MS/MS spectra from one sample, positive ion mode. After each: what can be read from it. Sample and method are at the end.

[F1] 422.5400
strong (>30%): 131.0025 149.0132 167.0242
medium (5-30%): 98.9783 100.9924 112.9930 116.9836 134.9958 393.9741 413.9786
No confident match or formula. It comes off at 4.3 min.

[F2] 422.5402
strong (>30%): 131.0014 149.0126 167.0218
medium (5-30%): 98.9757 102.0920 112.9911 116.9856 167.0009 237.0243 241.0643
Unassigned. It comes off at 4.3 min.

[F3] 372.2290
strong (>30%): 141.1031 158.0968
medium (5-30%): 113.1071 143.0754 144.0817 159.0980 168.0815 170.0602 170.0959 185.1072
C21H30N3O3+; most likely C21H29N3O3 as [M+H]+. No structure assigned. Confidence 0.99. It comes off at 4.4 min.
Assigned peaks: 113.1071 C6H13N2+ | 141.1031 C7H13N2O+ | 144.0817 C10H10N+ | 158.0968 C11H12N+ | 168.0815 C12H10N+ | 170.0602 C11H8NO+ | 185.1072 C12H13N2+

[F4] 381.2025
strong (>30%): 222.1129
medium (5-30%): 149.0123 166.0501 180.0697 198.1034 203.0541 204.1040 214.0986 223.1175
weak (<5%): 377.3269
Not annotated. It comes off at 4.4 min.

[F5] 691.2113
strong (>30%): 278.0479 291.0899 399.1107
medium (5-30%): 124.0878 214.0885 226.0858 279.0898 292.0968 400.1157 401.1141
Unassigned. It comes off at 4.5 min.

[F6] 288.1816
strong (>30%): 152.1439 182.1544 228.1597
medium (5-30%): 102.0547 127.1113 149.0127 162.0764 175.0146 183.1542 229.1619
C14H26NO5+; most likely C14H25NO5 as [M+H]+. No structure assigned. Confidence 0.99. It comes off at 4.7 min.
Assigned peaks: 102.0547 C4H8NO2+ | 127.1113 C8H15O+ | 152.1439 C10H18N+ | 162.0764 C6H12NO4+ | 182.1544 C11H20NO+ | 228.1597 C12H22NO3+ (C2H4O2 lost)

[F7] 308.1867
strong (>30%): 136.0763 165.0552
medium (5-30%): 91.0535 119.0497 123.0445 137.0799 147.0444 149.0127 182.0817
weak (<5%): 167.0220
Level 2: Tyr-C8:0 | C17H25NO4 | [M+H]+ | CCCCCCCC(=O)NC(Cc1ccc(O)cc1)C(=O)O. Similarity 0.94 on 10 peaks. It comes off at 4.8 min.
Assigned peaks: 119.0497 C8H7O+ | 123.0445 C7H7O2+ | 136.0763 C8H10NO+ tyrosine immonium | 147.0444 C9H7O2+ | 165.0552 C9H9O3+ (piece *C(Cc1ccc(O)cc1)C(=O)O) | 182.0817 C9H12NO3+ (piece *NC(Cc1ccc(O)cc1)C(=O)O)

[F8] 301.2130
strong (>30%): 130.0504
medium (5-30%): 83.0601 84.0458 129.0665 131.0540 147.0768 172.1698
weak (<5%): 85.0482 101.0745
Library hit: Gln-C10:0; C15H28N2O4; [M+H]+; C(C)CCCCCCCC(=O)NC(CCC(N)=O)C(=O)O. It comes off at 4.8 min.
Assigned peaks: 83.0601 C4H7N2+ | 129.0665 C5H9N2O2+ | 130.0504 C5H8NO3+ (piece *C(CCC(N)=O)C(=O)O) | 147.0768 C5H11N2O3+ (piece *NC(CCC(N)=O)C(=O)O) | 172.1698 C10H22NO+ (piece *NC(=O)CCCCCCCCC)

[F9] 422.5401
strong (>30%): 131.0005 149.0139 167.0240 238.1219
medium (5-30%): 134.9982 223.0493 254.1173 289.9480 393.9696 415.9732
Unassigned. It comes off at 4.9 min.

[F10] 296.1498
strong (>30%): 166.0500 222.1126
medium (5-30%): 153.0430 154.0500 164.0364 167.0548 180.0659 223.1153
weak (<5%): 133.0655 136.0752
C15H22NO5+; most likely C15H21NO5 as [M+H]+. No structure assigned. Class: Carboxylic acids and derivatives. Confidence 0.96. It comes off at 4.9 min.
Assigned peaks: 154.0500 C7H8NO3+ | 166.0500 C8H8NO3+ | 180.0659 C9H10NO3+ | 222.1126 C12H16NO3+ (C3H6O2 lost)

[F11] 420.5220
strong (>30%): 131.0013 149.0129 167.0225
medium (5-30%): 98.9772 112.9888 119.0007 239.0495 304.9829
No annotation. It comes off at 5.2 min.

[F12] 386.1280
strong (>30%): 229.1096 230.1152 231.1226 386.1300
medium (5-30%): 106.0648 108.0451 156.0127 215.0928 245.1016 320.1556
C18H20N5O3S+; most likely C18H19N5O3S as [M+H]+. No structure assigned. Confidence 0.98. It comes off at 5.4 min.
Assigned peaks: 106.0648 C7H8N+ | 108.0451 C6H6NO+ | 156.0127 C6H6NO2S+ | 215.0928 C11H11N4O+ | 229.1096 C12H13N4O+ | 386.1300 C18H20N5O3S+ precursor
Ranked candidates for C18H19N5O3S [M+H]+: Nc1ccc(S(=O)(=O)Nc2nc3ccccc3nc2N2CCOCC2)cc1 0.11 | other 0.89

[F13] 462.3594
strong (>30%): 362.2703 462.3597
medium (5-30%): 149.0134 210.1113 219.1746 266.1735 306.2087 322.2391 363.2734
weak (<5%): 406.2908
C28H48NO4+; most likely C28H47NO4 as [M+H]+. No structure assigned. Confidence 0.97. It comes off at 5.4 min.
Assigned peaks: 219.1746 C15H23O+ | 306.2087 C18H28NO3+ | 322.2391 C19H32NO3+ | 362.2703 C22H36NO3+ | 462.3597 C28H48NO4+ precursor
Ranked candidates for C28H47NO4 [M+H]+: CC(C)(C)c1cc(CCC(=O)OCCN2C(C)(C)CC(O)CC2(C)C)cc(C(C)(C)C)c1O (in silico) 0.18 | CC(C)(C)c1cc(CCC(=O)OC2CC(C)(C)N(CCO)C(C)(C)C2)cc(C(C)(C)C)c1O 0.06 | CCCCc1cc(CCC(=O)OCCN2C(C)(C)CC(O)CC2(C)C)cc(CCCC)c1O 0.05 | other 0.71

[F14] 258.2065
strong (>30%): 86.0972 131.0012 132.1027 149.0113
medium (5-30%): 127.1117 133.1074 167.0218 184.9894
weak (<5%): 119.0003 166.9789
C14H28NO3+; most likely C14H27NO3 as [M+H]+. No structure assigned. Class: Carboxylic acids and derivatives. Confidence 0.99. It comes off at 5.5 min.
Assigned peaks: 86.0972 C5H12N+ | 127.1117 C8H15O+ | 132.1027 C6H14NO2+
Ranked candidates for C14H27NO3 [M+H]+: Leu-C8:0, CCCCCCCC(=O)NC(CC(C)C)C(=O)O 0.30 | 2-(octanoylamino)hexanoic acid, CCCCCCCC(=O)NC(CCCC)C(=O)O 0.11 | other 0.59

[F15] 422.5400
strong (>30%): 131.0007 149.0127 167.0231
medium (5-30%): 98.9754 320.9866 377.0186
No annotation. It comes off at 5.9 min.

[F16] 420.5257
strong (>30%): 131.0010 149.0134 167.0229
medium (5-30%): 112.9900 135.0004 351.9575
No annotation. It comes off at 6.0 min.

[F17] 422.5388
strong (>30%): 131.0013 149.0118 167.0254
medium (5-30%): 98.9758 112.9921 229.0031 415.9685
Unassigned. It comes off at 6.4 min.

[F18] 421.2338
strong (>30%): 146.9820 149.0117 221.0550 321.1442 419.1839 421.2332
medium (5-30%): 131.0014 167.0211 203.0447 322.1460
C18H39NaO7P+; most likely C18H39O7P as [M+Na]+. No structure assigned. Confidence 0.93. It comes off at 6.8 min.
Assigned peaks: 146.9820 C2H5NaO4P+ | 203.0447 C6H13NaO4P+ | 221.0550 C6H15NaO5P+ | 321.1442 C12H27NaO6P+ | 421.2332 C18H39NaO7P+ precursor
Ranked candidates for C18H39O7P [M+Na]+: Tri(butoxyethyl)phosphate, CCCCOCCOP(=O)(OCCOCCCC)OCCOCCCC 0.16 | other 0.84

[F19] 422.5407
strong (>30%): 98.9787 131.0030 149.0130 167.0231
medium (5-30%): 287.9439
Unknown. It comes off at 7.4 min.

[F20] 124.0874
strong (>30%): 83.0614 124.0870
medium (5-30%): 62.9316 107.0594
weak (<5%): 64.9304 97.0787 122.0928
The ion is C6H10N3+. Class: Diazines. Confidence 1.00. It comes off at 12.2 min.
Assigned peaks: 83.0614 C4H7N2+ (C2H3N lost) | 124.0870 C6H10N3+ precursor

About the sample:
Organism or sample type: Malus domestica
Mass spectrometer: maXis
Strain: Ribston Pippin
Material: apple cider
